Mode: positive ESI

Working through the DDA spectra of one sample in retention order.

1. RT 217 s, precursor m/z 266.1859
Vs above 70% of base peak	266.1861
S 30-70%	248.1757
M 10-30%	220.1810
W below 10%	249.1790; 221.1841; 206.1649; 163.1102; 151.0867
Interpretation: Likely formula C14H23N3O2 ([M+H]+, ion C14H24N3O2+).
Assigned peaks: 266.1861 C14H24N3O2+ precursor; 248.1757 C14H22N3O+; 220.1810 C13H22N3+

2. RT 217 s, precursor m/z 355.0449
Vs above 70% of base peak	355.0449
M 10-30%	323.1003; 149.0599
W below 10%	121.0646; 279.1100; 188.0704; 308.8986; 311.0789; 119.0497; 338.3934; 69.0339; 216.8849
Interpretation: No annotation.

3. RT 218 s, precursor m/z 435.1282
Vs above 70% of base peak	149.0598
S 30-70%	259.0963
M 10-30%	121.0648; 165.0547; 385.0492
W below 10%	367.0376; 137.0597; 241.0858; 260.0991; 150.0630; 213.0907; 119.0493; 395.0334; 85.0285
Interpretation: Ion formula C21H23O10+; adduct and structure open.
Assigned peaks: 259.0963 C15H15O4+; 241.0858 C15H13O3+; 165.0547 C9H9O3+; 149.0598 C9H9O2+; 137.0597 C8H9O2+; 121.0648 C8H9O+

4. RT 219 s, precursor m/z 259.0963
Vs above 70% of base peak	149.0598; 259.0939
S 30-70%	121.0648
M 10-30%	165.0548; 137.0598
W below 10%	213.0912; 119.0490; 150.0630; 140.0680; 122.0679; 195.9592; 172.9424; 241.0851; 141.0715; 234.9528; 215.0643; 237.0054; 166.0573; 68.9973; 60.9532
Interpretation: No confident match or formula.

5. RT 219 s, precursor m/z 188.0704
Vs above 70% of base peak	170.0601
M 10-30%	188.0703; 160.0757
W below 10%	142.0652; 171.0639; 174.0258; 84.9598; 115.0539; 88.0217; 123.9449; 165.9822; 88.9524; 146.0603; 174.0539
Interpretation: Ion formula C11H10NO2+; adduct and structure open.
Assigned peaks: 188.0703 C11H10NO2+ precursor; 170.0601 C11H8NO+; 160.0757 C10H10NO+; 142.0652 C10H8N+

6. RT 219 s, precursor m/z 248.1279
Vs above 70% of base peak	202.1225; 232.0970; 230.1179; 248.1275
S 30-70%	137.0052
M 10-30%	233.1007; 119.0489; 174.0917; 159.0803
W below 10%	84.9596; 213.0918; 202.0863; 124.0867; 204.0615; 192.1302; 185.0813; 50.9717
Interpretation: Ion formula C14H18NO3+; adduct and structure open.
Assigned peaks: 248.1275 C14H18NO3+ precursor; 232.0970 C13H14NO3+; 230.1179 C14H16NO2+; 213.0918 C14H13O2+; 202.1225 C13H16NO+; 202.0863 C12H12NO2+; 174.0917 C11H12NO+; 159.0803 C11H11O+; 119.0489 C8H7O+

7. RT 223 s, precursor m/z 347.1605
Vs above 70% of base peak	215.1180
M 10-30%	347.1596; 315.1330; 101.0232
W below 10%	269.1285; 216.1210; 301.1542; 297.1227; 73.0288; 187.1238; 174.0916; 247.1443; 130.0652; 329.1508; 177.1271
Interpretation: Likely formula C18H22N2O5 ([M+H]+, ion C18H23N2O5+).
Assigned peaks: 347.1596 C18H23N2O5+ precursor; 315.1330 C17H19N2O4+; 269.1285 C16H17N2O2+; 215.1180 C13H15N2O+; 101.0232 C4H5O3+

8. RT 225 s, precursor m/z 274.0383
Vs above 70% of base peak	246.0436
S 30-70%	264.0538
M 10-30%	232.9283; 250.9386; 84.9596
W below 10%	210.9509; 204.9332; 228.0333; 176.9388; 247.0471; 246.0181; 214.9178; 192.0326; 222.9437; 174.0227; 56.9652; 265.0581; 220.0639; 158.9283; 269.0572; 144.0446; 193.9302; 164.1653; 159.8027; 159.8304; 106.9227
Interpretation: No confident match or formula.

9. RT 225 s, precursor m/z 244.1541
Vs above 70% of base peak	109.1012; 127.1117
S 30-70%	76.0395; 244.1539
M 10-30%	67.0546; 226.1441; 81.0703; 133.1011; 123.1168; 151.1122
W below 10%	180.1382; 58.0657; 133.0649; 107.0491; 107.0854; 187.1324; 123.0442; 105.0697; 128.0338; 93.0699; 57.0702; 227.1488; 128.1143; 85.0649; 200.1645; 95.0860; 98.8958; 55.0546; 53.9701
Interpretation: Ion formula C12H22NO4+; adduct and structure open. Likely class: Carboxylic acids and derivatives.
Assigned peaks: 244.1539 C12H22NO4+ precursor; 226.1441 C12H20NO3+; 180.1382 C11H18NO+; 151.1122 C10H15O+; 133.1011 C10H13+; 133.0649 C9H9O+; 127.1117 C8H15O+; 123.1168 C9H15+; 109.1012 C8H13+; 107.0854 C8H11+; 107.0491 C7H7O+; 81.0703 C6H9+; 76.0395 C2H6NO2+; 67.0546 C5H7+; 58.0657 C3H8N+

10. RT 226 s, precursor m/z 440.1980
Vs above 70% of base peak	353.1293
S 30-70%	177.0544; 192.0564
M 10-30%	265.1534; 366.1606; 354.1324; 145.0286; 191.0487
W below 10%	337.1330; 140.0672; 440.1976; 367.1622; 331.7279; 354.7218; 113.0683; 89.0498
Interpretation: No annotation.

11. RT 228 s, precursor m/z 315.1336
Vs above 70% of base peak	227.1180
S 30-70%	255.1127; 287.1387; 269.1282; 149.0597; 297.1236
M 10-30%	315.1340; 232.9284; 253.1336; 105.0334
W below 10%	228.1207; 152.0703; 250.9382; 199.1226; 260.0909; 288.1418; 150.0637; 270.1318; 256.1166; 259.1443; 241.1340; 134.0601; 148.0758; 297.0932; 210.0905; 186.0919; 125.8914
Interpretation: Likely formula C17H18N2O4 ([M+H]+, ion C17H19N2O4+).
Ranked candidates for C17H18N2O4 [M+H]+: C=CC1=C(C)C(=O)NC1=Cc1[nH]c(C=O)c(CCC(=O)O)c1C 0.20; C=CC1=C(C)C(=Cc2[nH]c(C=O)c(CCC(=O)O)c2C)NC1=O 0.09; something else 0.71
Assigned peaks: 315.1340 C17H19N2O4+ precursor; 297.1236 C17H17N2O3+; 287.1387 C16H19N2O3+; 269.1282 C16H17N2O2+; 255.1127 C15H15N2O2+; 253.1336 C16H17N2O+; 227.1180 C14H15N2O+; 152.0703 C8H10NO2+; 149.0597 C9H9O2+; 105.0334 C7H5O+

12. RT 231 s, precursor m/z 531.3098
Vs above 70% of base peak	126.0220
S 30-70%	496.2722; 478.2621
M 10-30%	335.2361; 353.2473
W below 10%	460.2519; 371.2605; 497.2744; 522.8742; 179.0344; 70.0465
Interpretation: Likely formula C26H43NO7S ([M+NH4]+, ion C26H47N2O7S+). Likely class: Steroids and steroid derivatives.
Ranked candidates for C26H43NO7S [M+NH4]+: CC(CCC(=O)NCCS(=O)(=O)O)C1CCC2C3C(=O)C(O)C4CC(O)CCC4(C)C3CCC12C (in silico) 0.14; 7-oxo-taurodeoxycholate, CC(CCC(=O)NCCS(=O)(=O)O)C1CCC2C3C(=O)CC4CC(O)CCC4(C)C3CC(O)C12C 0.14; something else 0.72
Assigned peaks: 496.2722 C26H42NO6S+; 478.2621 C26H40NO5S+; 460.2519 C26H38NO4S+; 371.2605 C21H39O3S+; 179.0344 C9H7O4+; 126.0220 C2H8NO3S+

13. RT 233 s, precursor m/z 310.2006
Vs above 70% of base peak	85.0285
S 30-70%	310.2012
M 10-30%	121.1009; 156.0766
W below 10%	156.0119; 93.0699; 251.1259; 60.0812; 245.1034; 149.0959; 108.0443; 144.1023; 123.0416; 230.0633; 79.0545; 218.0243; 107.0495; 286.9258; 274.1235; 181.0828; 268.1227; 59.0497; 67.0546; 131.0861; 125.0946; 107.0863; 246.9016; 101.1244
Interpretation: Level 3: CAR 10:3 | C17H27NO4 | [M+H]+. Double-bond position and branching are not determined.
Assigned peaks: 310.2012 C17H28NO4+ precursor; 149.0959 C10H13O+; 121.1009 C9H13+; 108.0443 C6H6NO+; 93.0699 C7H9+; 85.0285 C4H5O2+; 60.0812 C3H10N+

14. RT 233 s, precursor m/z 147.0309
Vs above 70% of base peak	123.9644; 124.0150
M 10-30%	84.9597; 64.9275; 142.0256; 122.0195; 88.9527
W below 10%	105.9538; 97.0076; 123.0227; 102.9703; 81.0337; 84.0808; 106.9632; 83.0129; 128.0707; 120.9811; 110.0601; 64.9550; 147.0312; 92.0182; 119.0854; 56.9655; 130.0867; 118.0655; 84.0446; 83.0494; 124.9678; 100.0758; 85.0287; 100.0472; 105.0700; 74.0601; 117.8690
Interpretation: No confident match or formula.

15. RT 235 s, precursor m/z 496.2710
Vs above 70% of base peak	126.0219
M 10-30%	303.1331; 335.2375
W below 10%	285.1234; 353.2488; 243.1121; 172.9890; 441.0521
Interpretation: Ion formula C26H42NO6S+; adduct and structure open. Likely class: Steroids and steroid derivatives.
Assigned peaks: 353.2488 C24H33O2+; 335.2375 C24H31O+; 126.0219 C2H8NO3S+

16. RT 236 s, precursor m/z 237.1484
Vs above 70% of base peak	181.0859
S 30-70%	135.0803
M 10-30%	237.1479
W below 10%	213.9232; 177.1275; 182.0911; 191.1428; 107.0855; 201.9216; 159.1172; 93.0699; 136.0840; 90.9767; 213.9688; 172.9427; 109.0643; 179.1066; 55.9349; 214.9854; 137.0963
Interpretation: Ion formula C14H21O3+; adduct and structure open.
Assigned peaks: 237.1479 C14H21O3+ precursor; 181.0859 C10H13O3+; 177.1275 C12H17O+; 135.0803 C9H11O+

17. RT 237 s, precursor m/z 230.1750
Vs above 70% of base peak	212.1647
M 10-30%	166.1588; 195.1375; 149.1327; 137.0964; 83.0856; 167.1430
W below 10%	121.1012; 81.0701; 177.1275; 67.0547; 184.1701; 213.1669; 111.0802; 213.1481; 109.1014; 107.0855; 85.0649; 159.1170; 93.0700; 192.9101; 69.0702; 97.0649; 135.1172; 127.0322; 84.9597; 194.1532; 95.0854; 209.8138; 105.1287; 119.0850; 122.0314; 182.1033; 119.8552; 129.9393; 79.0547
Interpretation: Likely formula C12H23NO3 ([M+H]+, ion C12H24NO3+). Likely class: Fatty Acyls.
Ranked candidates for C12H23NO3 [M+H]+: 12-amino-12-oxododecanoic acid, NC(=O)CCCCCCCCCCC(=O)O (in silico) 0.21; something else 0.79
Assigned peaks: 212.1647 C12H22NO2+; 195.1375 C12H19O2+; 184.1701 C11H22NO+; 177.1275 C12H17O+; 167.1430 C11H19O+; 166.1588 C11H20N+; 149.1327 C11H17+; 137.0964 C9H13O+; 121.1012 C9H13+; 83.0856 C6H11+; 81.0701 C6H9+; 67.0547 C5H7+

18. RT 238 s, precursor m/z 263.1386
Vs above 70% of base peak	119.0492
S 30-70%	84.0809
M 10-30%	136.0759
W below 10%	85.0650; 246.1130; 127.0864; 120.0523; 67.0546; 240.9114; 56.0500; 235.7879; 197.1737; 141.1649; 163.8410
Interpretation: Precursor ion composition C14H19N2O3+; no structure assigned.
Assigned peaks: 246.1130 C14H16NO3+; 136.0759 C8H10NO+; 119.0492 C8H7O+; 85.0650 C5H9O+; 84.0809 C5H10N+
